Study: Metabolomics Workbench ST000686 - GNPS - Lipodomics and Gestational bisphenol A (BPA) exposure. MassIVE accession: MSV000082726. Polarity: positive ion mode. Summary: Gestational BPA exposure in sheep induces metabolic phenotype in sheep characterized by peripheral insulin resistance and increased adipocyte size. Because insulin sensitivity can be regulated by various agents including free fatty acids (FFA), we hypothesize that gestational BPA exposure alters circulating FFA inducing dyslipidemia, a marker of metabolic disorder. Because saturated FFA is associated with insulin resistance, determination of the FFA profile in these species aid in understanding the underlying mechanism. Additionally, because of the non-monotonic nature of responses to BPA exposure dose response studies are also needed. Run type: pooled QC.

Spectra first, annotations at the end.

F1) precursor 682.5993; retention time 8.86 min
50-100% | 409.3316 [C25H45O4+], 682.5984 [C41H80NO6+ (precursor)]
15-50% | 383.3159 [C23H43O4+], 577.5177 [C37H69O4+], 672.6247
4-15% | 381.2996 [C23H41O4+], 411.3453 [C25H47O4+], 437.3639 [C27H49O4+], 465.3945 [C29H53O4+], 549.4878 [C35H65O4+], 664.6606
0-4% | 265.2541 [C18H33O+], 385.3476, 521.4548 [C33H61O4+]
F2) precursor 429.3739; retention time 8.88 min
50-100% | 429.3731 [C29H49O2+ (precursor)]
15-50% | 165.0906 [C10H13O2+]
4-15% | 205.1229 [C13H17O2+], 341.0162
0-4% | 149.0935, 163.1110 [C11H15O+], 175.1107 [C12H15O+], 177.0893, 179.1057 [C11H15O2+], 191.1075 [C12H15O2+], 219.1367 [C14H19O2+], 324.9850, 359.0303, 411.3613 [C29H47O+]
F3) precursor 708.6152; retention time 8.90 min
50-100% | 708.6127 [C43H82NO6+ (precursor)]
15-50% | 411.3467 [C25H47O4+], 435.3466 [C27H47O4+], 575.5027 [C37H67O4+]
4-15% | 409.3309 [C25H45O4+], 437.3627 [C27H49O4+], 463.3787 [C29H51O4+], 491.4088 [C31H55O4+], 519.4410 [C33H59O4+], 547.4726 [C35H63O4+], 603.5353 [C39H71O4+]
0-4% | 59.0617, 521.4567 [C33H61O4+], 691.5801
F4) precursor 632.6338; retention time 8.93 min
50-100% | 264.2689 [C18H34N+], 632.6350 [C42H82NO2+ (precursor)]
15-50% | 282.2799 [C18H36NO+], 614.6251 [C42H80NO+]
4-15% | 252.2691 [C17H34N+], 368.3897 [C24H50NO+], 602.6234 [C41H80NO+]
0-4% | 630.6018
F5) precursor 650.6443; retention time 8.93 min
50-100% | 264.2696 [C18H34N+], 632.6375 [C42H82NO2+]
15-50% | 650.6473 [C42H84NO3+ (precursor)]
4-15% | 252.2690 [C17H34N+], 282.2804 [C18H36NO+], 614.6265 [C42H80NO+]
0-4% | 602.6272
F6) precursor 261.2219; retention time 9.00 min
50-100% | 261.2216 [C18H29O+ (precursor)]
15-50% | 79.0544 [C6H7+], 93.0710 [C7H9+], 98.9762, 121.1023 [C9H13+], 243.2118 [C18H27+]
4-15% | 81.0700 [C6H9+], 107.0855 [C8H11+], 131.0855 [C10H11+], 135.1165 [C10H15+], 145.1022 [C11H13+], 149.1328 [C11H17+], 159.0310, 163.1475 [C12H19+]
F7) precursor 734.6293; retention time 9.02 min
50-100% | 734.6293 [C45H84NO6+ (precursor)]
15-50% | 435.3475 [C27H47O4+], 437.3629 [C27H49O4+], 439.3794 [C27H51O4+]
4-15% | 184.0738 [C9H12O4+•], 461.3625 [C29H49O4+], 463.3784 [C29H51O4+], 489.3937 [C31H53O4+], 517.4235 [C33H57O4+], 573.4879 [C37H65O4+], 575.5018 [C37H67O4+], 601.5197 [C39H69O4+], 717.5959
0-4% | 547.4722 [C35H63O4+]
F8) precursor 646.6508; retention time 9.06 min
50-100% | 646.6493 [C43H84NO2+ (precursor)]
15-50% | 278.2841 [C19H36N+]
4-15% | 264.2682 [C18H34N+], 296.2948 [C19H38NO+], 628.6381 [C43H82NO+]
0-4% | 252.2670, 266.2833 [C18H36N+], 282.2789 [C18H36NO+], 292.3000 [C20H38N+], 368.3905, 369.3519, 370.3553, 616.6365 [C42H82NO+], 644.5667
F9) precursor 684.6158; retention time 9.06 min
50-100% | 439.3779 [C27H51O4+], 467.4091 [C29H55O4+], 684.6136 [C41H82NO6+ (precursor)]
4-15% | 411.3466 [C25H47O4+], 495.4409 [C31H59O4+]
0-4% | 183.1733
F10) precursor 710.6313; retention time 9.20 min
50-100% | 710.6313 [C43H84NO6+ (precursor)]
15-50% | 411.3475 [C25H47O4+], 437.3624 [C27H49O4+], 465.3943 [C29H53O4+], 493.4261 [C31H57O4+], 577.5206 [C37H69O4+]
4-15% | 439.3787 [C27H51O4+], 521.4574 [C33H61O4+], 523.4736 [C33H63O4+], 549.4880 [C35H65O4+], 687.5708
0-4% | 409.3338, 467.4086 [C29H55O4+], 495.4395 [C31H59O4+]
F11) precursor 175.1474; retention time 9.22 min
50-100% | 175.1482 [C13H19+ (precursor)]
15-50% | 91.0540 [C7H7+], 105.0707 [C8H9+], 119.0851 [C9H11+], 133.1016 [C10H13+]
4-15% | 77.0408, 79.0560, 81.0709 [C6H9+], 93.0720, 95.0874, 107.0858 [C8H11+], 117.0697 [C9H9+], 131.0845 [C10H11+], 147.1166 [C11H15+]
F12) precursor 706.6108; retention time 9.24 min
50-100% | 369.3518 [C27H45+]
15-50% | 671.5751 [C47H75O2+], 706.6092 [C47H80NO3+ (precursor)]
4-15% | 303.2307 [C20H31O2+], 367.3365 [C27H43+]
0-4% | 147.1157, 161.1324, 688.6077

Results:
F1 (682.5993): triacylglycerol; TG 38:1; C41H76O6; [M+NH4]+. Only the total of carbons and double bonds is known.
F2 (429.3739): Composition C29H49O2+; not identified further.
F3 (708.6152): Lipid: TG 40:2 (C43H78O6, [M+NH4]+).
F4 (632.6338): Composition C42H82NO2+; not identified further. Likely class: Sphingolipids.
F5 (650.6443): Fragments are those of a ceramide. Mass fits Cer 18:1;O2/24:0, C42H83NO3, as [M+H]+. Double-bond positions are not determined.
F6 (261.2219): Composition C18H29O+; not identified further.
F7 (734.6293): Precursor ion composition C45H84NO6+; no structure assigned.
F8 (646.6508): [M+H-H2O]+ of Cer 43:1;O2, C43H85NO3 (rule-based lipid annotation). Sum composition; the individual chains are not resolved.
F9 (684.6158): triacylglycerol; TG 38:0; C41H78O6; [M+NH4]+. Only the total of carbons and double bonds is known.
F10 (710.6313): triacylglycerol; TG 40:1; C43H80O6; [M+NH4]+.
F11 (175.1474): Composition C13H19+; not identified further.
F12 (706.6108): [M+NH4]+ of CE 20:4;O, C47H76O3.
